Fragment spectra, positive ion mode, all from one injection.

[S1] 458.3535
{"peaks": {"121.0662": [1.000, "C8H9O+"], "165.0929": [0.725, "C10H13O2+"], "133.0874": 0.683, "247.2085": [0.421, "C17H27O+"], "291.2350": 0.269, "315.1839": [0.195, "C16H27O6+"], "209.1192": [0.157, "C12H17O3+"], "147.0822": [0.155, "C10H11O+"], "156.1403": [0.068, "C9H18NO+"], "157.1438": 0.065, "177.1141": 0.051, "271.1565": 0.039, "174.1504": 0.039, "227.1312": 0.034, "207.1387": 0.033, "135.0811": 0.030}}
Best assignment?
The ion is C25H48NO6+. Class: Benzene and substituted derivatives. Confidence 1.00. Elutes at 20.2 min.

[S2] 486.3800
{"peaks": {"315.1836": [1.000, "C16H27O6+"], "486.3848": [0.708, "precursor"], "133.0872": 0.409, "441.3265": [0.295, "C25H45O6+"], "165.0929": [0.226, "C10H13O2+"], "291.2350": 0.194, "121.0661": [0.144, "C8H9O+"], "209.1189": [0.109, "C12H17O3+"], "177.1140": 0.108, "292.2402": 0.079, "247.2096": [0.065, "C17H27O+"], "227.1302": [0.056, "C12H19O4+"], "134.0908": 0.044, "198.1695": 0.032, "322.9975": 0.030}}
Which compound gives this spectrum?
Likely formula C27H48O6 ([M+NH4]+, ion C27H52NO6+). Class: Benzene and substituted derivatives. Confidence 0.96. Elutes at 20.9 min.

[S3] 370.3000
{"peaks": {"227.1300": [1.000, "C12H19O4+"], "165.0927": [0.717, "C10H13O2+"], "121.0660": [0.571, "C8H9O+"], "133.0872": 0.238, "370.3044": 0.139, "314.1909": 0.107, "139.0764": [0.074, "C8H11O2+"], "209.1183": 0.058, "147.0813": [0.044, "C10H11O+"], "355.2372": 0.038, "291.2349": 0.031}}
Identity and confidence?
Likely formula C21H36O4 ([M+NH4]+, ion C21H40NO4+). Confidence 0.95. Elutes at 21.2 min.
Chance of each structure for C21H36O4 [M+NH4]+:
CCCCCCC(C)(C)c1ccc(OCCOCCOCCO)cc1, p=0.29
not listed, p=0.71

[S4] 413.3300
{"peaks": {"287.2247": [1.000, "C16H31O4+"], "341.2723": [0.439, "C20H37O4+"], "269.2140": [0.407, "C16H29O3+"], "323.2614": [0.301, "C20H35O3+"], "223.2080": [0.156, "C15H27O+"], "413.3323": [0.107, "precursor"], "251.2034": [0.102, "C16H27O2+"], "205.1971": [0.100, "C15H25+"], "301.1445": 0.058, "109.1023": [0.053, "C8H13+"], "95.0867": [0.047, "C7H11+"], "123.1182": 0.037, "395.3224": 0.037, "305.2506": 0.033, "135.1184": 0.032, "215.1811": 0.032}}
What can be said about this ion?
Tentative composition C24H45O5+. Confidence 0.81. Elutes at 21.5 min.

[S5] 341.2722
{"peaks": {"287.2245": [1.000, "C16H31O4+"], "341.2726": [0.608, "precursor"], "269.2138": [0.414, "C16H29O3+"], "223.2079": [0.240, "C15H27O+"], "205.1971": [0.204, "C15H25+"], "251.2033": [0.168, "C16H27O2+"], "323.2613": [0.140, "C20H35O3+"], "109.1023": [0.093, "C8H13+"], "95.0866": [0.091, "C7H11+"], "139.1131": [0.087, "C9H15O+"], "135.1181": [0.086, "C10H15+"], "313.3246": 0.070, "149.1341": [0.069, "C11H17+"], "121.1025": [0.068, "C9H13+"], "123.1181": [0.066, "C9H15+"], "153.1288": [0.062, "C10H17O+"], "212.1666": 0.062, "167.1449": [0.060, "C11H19O+"]}}
Identity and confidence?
Level 4: C20H36O4 | [M+H]+. Elutes at 21.7 min.

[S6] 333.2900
{"peaks": {"333.2938": [1.000, "precursor"], "240.2712": [0.033, "C16H34N+"], "91.0551": [0.022, "C7H7+"], "316.2664": [0.010, "C21H34NO+"], "241.2748": 0.007}}
Identity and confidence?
The ion is C21H37N2O+. Confidence 0.98. Elutes at 21.8 min.

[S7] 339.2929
{"peaks": {"321.2823": [1.000, "C21H37O2+"], "285.2452": [0.432, "C17H33O3+"], "339.2929": [0.188, "precursor"], "303.2715": [0.186, "C21H35O+"], "109.1024": [0.171, "C8H13+"], "95.0866": [0.168, "C7H11+"], "293.2871": [0.151, "C20H37O+"], "267.2346": [0.144, "C17H31O2+"], "249.2240": [0.137, "C17H29O+"], "123.1182": [0.131, "C9H15+"], "137.1339": [0.107, "C10H17+"], "149.1341": [0.100, "C11H17+"], "97.1023": [0.097, "C7H13+"], "163.1499": [0.091, "C12H19+"], "135.1183": [0.086, "C10H15+"], "221.2289": [0.086, "C16H29+"], "111.1181": [0.071, "C8H15+"], "239.2396": [0.061, "C16H31O+"]}}
Which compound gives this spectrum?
The ion is C21H39O3+. Confidence 0.98. Elutes at 21.9 min.

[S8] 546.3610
{"peaks": {"184.0754": [1.000, "C5H15NO4P+"], "104.1083": [0.532, "C5H14NO+"], "546.3599": [0.205, "precursor"], "528.3508": [0.077, "C28H51NO6P+"]}}
Annotation?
LPC 20:3, C28H52NO7P, [M+H]+; lysophosphatidylcholine by its class-specific fragments. Double-bond position and branching are not determined. Elutes at 22.2 min.

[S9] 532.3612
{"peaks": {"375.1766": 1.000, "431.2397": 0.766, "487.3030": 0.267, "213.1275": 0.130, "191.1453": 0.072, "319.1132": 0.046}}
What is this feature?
No confident match or formula. Elutes at 23.0 min.

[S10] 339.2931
{"peaks": {"137.1340": [1.000, "C10H17+"], "95.0867": [0.911, "C7H11+"], "123.1182": [0.887, "C9H15+"], "149.1341": [0.727, "C11H17+"], "141.1289": [0.510, "C9H17O+"], "109.1025": [0.500, "C8H13+"], "321.2824": [0.442, "C21H37O2+"], "151.1134": [0.364, "C10H15O+"], "97.1024": [0.284, "C7H13+"], "133.1028": [0.254, "C10H13+"], "111.1181": [0.234, "C8H15+"], "147.1185": [0.200, "C11H15+"], "135.1184": [0.185, "C10H15+"], "127.1130": [0.178, "C8H15O+"], "121.1026": [0.166, "C9H13+"], "239.2397": 0.166, "231.2133": 0.163, "107.0868": [0.159, "C8H11+"]}}
What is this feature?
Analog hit: FA 18:2 | [M+H]+ | delta +58.0419 | +C3H6O. Likely C21H38O3, observed as [M+H]+. The scaffold is a hypothesis. Elutes at 23.9 min.

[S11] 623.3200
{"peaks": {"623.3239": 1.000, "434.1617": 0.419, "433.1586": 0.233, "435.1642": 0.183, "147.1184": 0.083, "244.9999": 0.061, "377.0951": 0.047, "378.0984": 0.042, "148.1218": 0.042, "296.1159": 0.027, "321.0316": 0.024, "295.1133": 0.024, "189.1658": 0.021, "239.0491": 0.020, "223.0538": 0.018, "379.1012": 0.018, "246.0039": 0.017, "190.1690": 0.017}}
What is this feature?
No confident match or formula. Elutes at 24.1 min.

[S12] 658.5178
{"peaks": {"133.0873": [1.000, "C6H13O3+"], "177.1139": [0.280, "C8H17O4+"], "459.2853": [0.053, "C20H43O11+"], "131.0717": 0.035, "221.1405": 0.034}}
Best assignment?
Likely formula C33H68O11 ([M+NH4]+, ion C33H72NO11+). Class: Organooxygen compounds. Confidence 0.96. Elutes at 24.3 min.
Chance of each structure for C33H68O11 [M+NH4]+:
CC(C)CCCCCCCCCCOCCOCCOCCOCCOCCOCCOCCOCCOCCOCCO, p=0.24
C13-Alcohol-10-ethoxylate, CCCCCCCCCCCCCOCCOCCOCCOCCOCCOCCOCCOCCOCCOCCO, p=0.20
not listed, p=0.56

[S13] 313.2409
{"peaks": {"259.1934": [1.000, "C14H27O4+"], "313.2407": [0.486, "precursor"], "241.1826": [0.449, "C14H25O3+"], "177.1658": [0.263, "C13H21+"], "195.1765": [0.248, "C13H23O+"], "295.2300": [0.161, "C18H31O3+"], "187.1502": 0.110, "223.1718": [0.086, "C14H23O2+"], "121.1026": [0.074, "C9H13+"], "95.0867": [0.069, "C7H11+"], "139.1133": [0.043, "C9H15O+"], "205.1610": 0.040, "213.1873": 0.038, "97.1023": 0.036, "125.0975": 0.035, "109.1025": 0.035}}
What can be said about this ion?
Tentative composition C18H33O4+. Confidence 0.67. Elutes at 24.4 min.
Chance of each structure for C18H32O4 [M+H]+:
1,6-dioxacycloicosane-7,20-dione, O=C1CCCCCCCCCCCCC(=O)OCCCCO1, p=0.23
not listed, p=0.77

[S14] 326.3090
{"peaks": {"95.0867": [1.000, "C7H11+"], "155.1448": [0.957, "C10H19O+"], "97.1023": [0.944, "C7H13+"], "111.1181": [0.613, "C8H15+"], "281.2869": [0.592, "C19H37O+"], "109.1024": [0.546, "C8H13+"], "121.1025": [0.533, "C9H13+"], "137.1339": [0.410, "C10H17+"], "123.1182": [0.385, "C9H15+"], "291.2717": [0.349, "C20H35O+"], "273.2609": [0.329, "C20H33+"], "147.1186": [0.238, "C11H15+"], "161.1342": [0.228, "C12H17+"], "309.2823": [0.215, "C20H37O2+"], "263.2763": [0.211, "C19H35+"], "133.1026": [0.199, "C10H13+"], "326.3089": [0.198, "precursor"], "135.1184": [0.194, "C10H15+"]}}
Annotation?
The ion is C20H40NO2+. Confidence 0.99. Elutes at 24.5 min.

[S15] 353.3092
{"peaks": {"95.0867": [1.000, "C7H11+"], "109.1025": [0.959, "C8H13+"], "97.1023": [0.586, "C7H13+"], "123.1182": [0.557, "C9H15+"], "159.0224": 0.517, "299.2615": [0.360, "C18H35O3+"], "235.2447": [0.341, "C17H31+"], "263.2399": [0.312, "C18H31O+"], "147.1185": [0.296, "C11H15+"], "211.0543": 0.276, "111.1181": [0.257, "C8H15+"], "137.1340": [0.245, "C10H17+"], "281.2507": [0.227, "C18H33O2+"], "149.1341": [0.181, "C11H17+"], "163.1500": [0.181, "C12H19+"], "135.1183": [0.167, "C10H15+"], "121.1026": [0.145, "C9H13+"], "151.1498": [0.142, "C11H19+"]}}
Best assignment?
The ion is C22H41O3+. Confidence 0.91. Elutes at 24.7 min.

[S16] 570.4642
{"peaks": {"133.0874": [1.000, "C6H13O3+"], "177.1141": [0.310, "C8H17O4+"], "371.2318": [0.176, "C16H35O9+"], "327.2050": [0.046, "C14H31O8+"], "221.1408": 0.039, "283.1783": 0.035}}
Best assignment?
Likely formula C29H60O9 ([M+NH4]+, ion C29H64NO9+). Class: Organooxygen compounds. Confidence 0.92. Elutes at 24.7 min.
Chance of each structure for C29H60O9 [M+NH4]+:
CCCCCCCCCCCC(C)OCCOCCOCCOCCOCCOCCOCCOCCO, p=0.27
CCCCCCCCCCCCCOCCOCCOCCOCCOCCOCCOCCOCCO, p=0.18
not listed, p=0.55

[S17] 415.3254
{"peaks": {"415.3254": [1.000, "precursor"], "369.3192": [0.707, "C26H41O+"], "397.3141": [0.665, "C27H41O2+"], "177.1658": [0.324, "C13H21+"], "351.3086": [0.280, "C26H39+"], "205.1609": [0.173, "C14H21O+"], "163.1500": [0.158, "C12H19+"], "344.9803": 0.141, "193.1606": [0.120, "C13H21O+"], "379.3030": [0.120, "C27H39O+"], "149.1342": [0.118, "C11H17+"], "137.1338": [0.107, "C10H17+"], "299.2404": [0.101, "C21H31O+"], "187.1500": [0.093, "C14H19+"], "109.1024": [0.089, "C8H13+"], "123.1181": [0.088, "C9H15+"], "201.1655": [0.082, "C15H21+"], "161.1339": [0.074, "C12H17+"]}}
What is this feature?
Likely formula C27H42O3 ([M+H]+, ion C27H43O3+). Confidence 0.84. Elutes at 24.9 min.

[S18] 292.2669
{"peaks": {"275.2409": [1.000, "C19H31O+"], "257.2299": [0.337, "C19H29+"], "177.1552": 0.124, "274.2935": 0.114, "191.2084": 0.110, "151.1811": 0.107, "163.1339": 0.083, "137.0810": 0.069, "187.1985": 0.066, "222.2319": 0.065, "95.1301": 0.064, "263.2591": 0.063, "109.0996": 0.062, "123.1137": 0.061, "165.1338": 0.058, "173.1145": 0.058, "194.1432": 0.057, "149.1254": 0.057}}
What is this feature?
The ion is C19H34NO+. Confidence 0.94. Elutes at 25.1 min.

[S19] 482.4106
{"peaks": {"133.0874": 1.000, "104.1082": 0.773, "283.1781": [0.634, "C12H27O7+"], "177.1140": 0.298, "184.0753": 0.145, "239.1516": [0.077, "C10H23O6+"], "195.1249": [0.076, "C8H19O5+"]}}
Which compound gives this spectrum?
The ion is C25H56NO7+. Confidence 0.93. Elutes at 25.4 min.

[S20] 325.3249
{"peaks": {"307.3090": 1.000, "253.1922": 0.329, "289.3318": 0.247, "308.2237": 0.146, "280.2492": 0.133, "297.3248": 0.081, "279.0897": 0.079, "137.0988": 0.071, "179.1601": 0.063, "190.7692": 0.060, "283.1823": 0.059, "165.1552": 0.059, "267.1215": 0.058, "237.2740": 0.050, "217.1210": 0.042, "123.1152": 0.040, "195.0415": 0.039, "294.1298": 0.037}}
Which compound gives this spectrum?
Not annotated. Elutes at 26.7 min.

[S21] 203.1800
{"peaks": {"203.1817": [1.000, "precursor"], "133.1028": [0.162, "C10H13+"], "147.1185": [0.157, "C11H15+"], "119.0869": [0.101, "C9H11+"], "161.1344": [0.074, "C12H17+"], "121.1026": [0.071, "C9H13+"], "105.0712": [0.053, "C8H9+"], "95.0867": [0.032, "C7H11+"], "109.1025": [0.030, "C8H13+"], "107.0868": [0.029, "C8H11+"], "135.1184": [0.025, "C10H15+"], "175.1502": [0.024, "C13H19+"], "91.0553": [0.024, "C7H7+"], "93.0711": [0.014, "C7H9+"], "123.1182": [0.008, "C9H15+"]}}
What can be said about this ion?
The ion is C15H23+. Confidence 1.00. Elutes at 27.4 min.

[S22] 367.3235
{"peaks": {"95.0867": [1.000, "C7H11+"], "109.1025": [0.896, "C8H13+"], "97.1023": [0.580, "C7H13+"], "123.1182": [0.548, "C9H15+"], "111.1181": [0.335, "C8H15+"], "249.2604": [0.305, "C18H33+"], "277.2558": [0.300, "C19H33O+"], "313.2774": [0.265, "C19H37O3+"], "137.1339": [0.250, "C10H17+"], "295.2664": [0.185, "C19H35O2+"], "151.1498": [0.148, "C11H19+"], "267.2714": [0.142, "C18H35O+"], "121.1026": [0.130, "C9H13+"], "135.1183": [0.127, "C10H15+"], "259.2449": 0.120, "163.1501": [0.119, "C12H19+"], "177.1656": [0.098, "C13H21+"], "149.1340": [0.094, "C11H17+"]}}
What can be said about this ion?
Level 4: C23H43O3+. Elutes at 27.5 min.

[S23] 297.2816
{"peaks": {"297.2823": [1.000, "precursor"], "95.0867": [0.147, "C7H11+"], "109.1025": [0.146, "C8H13+"], "135.1184": [0.103, "C10H15+"], "261.2607": [0.099, "C19H33+"], "123.1183": [0.072, "C9H15+"], "149.1342": [0.071, "C11H17+"], "97.1024": [0.063, "C7H13+"], "121.1025": [0.048, "C9H13+"], "107.0869": [0.036, "C8H11+"], "155.1448": [0.034, "C10H19O+"], "163.1500": [0.030, "C12H19+"], "111.1182": [0.030, "C8H15+"], "279.2717": [0.029, "C19H35O+"], "137.1340": [0.028, "C10H17+"], "93.0712": [0.022, "C7H9+"], "179.1816": [0.020, "C13H23+"], "165.1655": [0.019, "C12H21+"]}}
Annotation?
Likely formula C19H36O2 ([M+H]+, ion C19H37O2+). Confidence 0.84. Elutes at 27.5 min.

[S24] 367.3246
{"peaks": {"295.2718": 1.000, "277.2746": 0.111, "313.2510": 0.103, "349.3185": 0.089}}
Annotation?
Unknown. Elutes at 28.5 min.

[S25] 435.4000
{"peaks": {"171.1510": [1.000, "C9H19N2O+"], "154.1242": [0.593, "C9H16NO+"], "229.0049": 0.325, "183.0435": 0.205, "435.3979": [0.089, "precursor"], "379.1109": 0.063, "418.3724": [0.042, "C27H48NO2+"], "165.0330": 0.039}}
Identity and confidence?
The ion is C27H51N2O2+. Confidence 1.00. Elutes at 33.4 min.

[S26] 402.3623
{"peaks": {"174.1508": [1.000, "C9H20NO2+"], "269.2505": [0.531, "C17H33O2+"], "156.1400": [0.301, "C9H18NO+"], "402.3622": [0.226, "precursor"], "98.0976": [0.094, "C6H12N+"], "116.1083": [0.061, "C6H14NO+"]}}
Identity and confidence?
Likely formula C23H47NO4 ([M+H]+, ion C23H48NO4+). Confidence 0.98. Elutes at 35.2 min.

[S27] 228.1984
{"peaks": {"175.1499": [1.000, "C13H19+"], "210.1875": [0.989, "C13H24NO+"], "228.1983": [0.877, "precursor"], "95.0866": [0.674, "C7H11+"], "109.1024": [0.630, "C8H13+"], "193.1606": [0.617, "C13H21O+"], "211.1715": [0.299, "C13H23O2+"], "97.1022": [0.232, "C7H13+"], "133.1026": [0.181, "C10H13+"], "119.0868": [0.156, "C9H11+"], "151.1497": [0.147, "C11H19+"], "137.0974": 0.119, "111.0816": [0.108, "C7H11O+"], "123.1181": [0.100, "C9H15+"], "147.1184": [0.098, "C11H15+"], "149.1339": [0.074, "C11H17+"], "135.1182": [0.072, "C10H15+"], "97.0659": [0.070, "C6H9O+"]}}
What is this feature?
Likely formula C13H25NO2 ([M+H]+, ion C13H26NO2+). Confidence 0.97. Elutes at 35.6 min.
Chance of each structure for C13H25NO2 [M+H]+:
13-aminotridec-8-enoic acid, NCCCCC=CCCCCCCC(=O)O, p=0.32
not listed, p=0.68

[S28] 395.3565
{"peaks": {"97.1024": [1.000, "C7H13+"], "111.1182": [0.751, "C8H15+"], "305.2875": [0.682, "C21H37O+"], "341.3091": [0.608, "C21H41O3+"], "109.1025": [0.573, "C8H13+"], "95.0868": [0.538, "C7H11+"], "295.3032": [0.513, "C20H39O+"], "323.2982": [0.452, "C21H39O2+"], "123.1183": [0.438, "C9H15+"], "353.2164": 0.298, "125.1340": [0.277, "C9H17+"], "137.1341": [0.271, "C10H17+"], "287.2767": 0.263, "277.2923": [0.248, "C20H37+"], "135.1185": [0.243, "C10H15+"], "121.1026": [0.225, "C9H13+"], "395.3596": [0.195, "precursor"], "149.1342": [0.187, "C11H17+"]}}
What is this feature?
The ion is C25H47O3+. Confidence 0.97. Elutes at 37.1 min.

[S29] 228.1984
{"peaks": {"210.1874": [1.000, "C13H24NO+"], "95.0866": [0.870, "C7H11+"], "109.1023": [0.718, "C8H13+"], "175.1498": [0.698, "C13H19+"], "228.1980": [0.411, "precursor"], "193.1605": [0.332, "C13H21O+"], "97.1022": [0.252, "C7H13+"], "133.1025": [0.186, "C10H13+"], "151.1496": [0.147, "C11H19+"], "119.0867": [0.145, "C9H11+"], "211.1715": [0.140, "C13H23O2+"], "123.1180": [0.129, "C9H15+"], "137.0974": 0.100, "147.1183": [0.099, "C11H15+"], "111.0816": [0.097, "C7H11O+"], "93.0708": [0.093, "C7H9+"], "149.1340": [0.087, "C11H17+"], "97.0659": [0.064, "C6H9O+"]}}
What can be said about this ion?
Likely formula C13H25NO2 ([M+H]+, ion C13H26NO2+). Class: Fatty Acyls. Confidence 0.97. Elutes at 38.4 min.
Chance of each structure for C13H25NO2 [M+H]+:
13-aminotridec-8-enoic acid, NCCCCC=CCCCCCCC(=O)O, p=0.32
not listed, p=0.68

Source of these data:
Sample origin: Mus musculus
Acquired on: LTQ Orbitrap Velos
Preparation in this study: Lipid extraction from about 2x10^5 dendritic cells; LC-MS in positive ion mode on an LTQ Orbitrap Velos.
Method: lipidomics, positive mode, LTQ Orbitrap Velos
Treatment: mock inoculum
Time: 4 h
Material: dendritic cells
Project: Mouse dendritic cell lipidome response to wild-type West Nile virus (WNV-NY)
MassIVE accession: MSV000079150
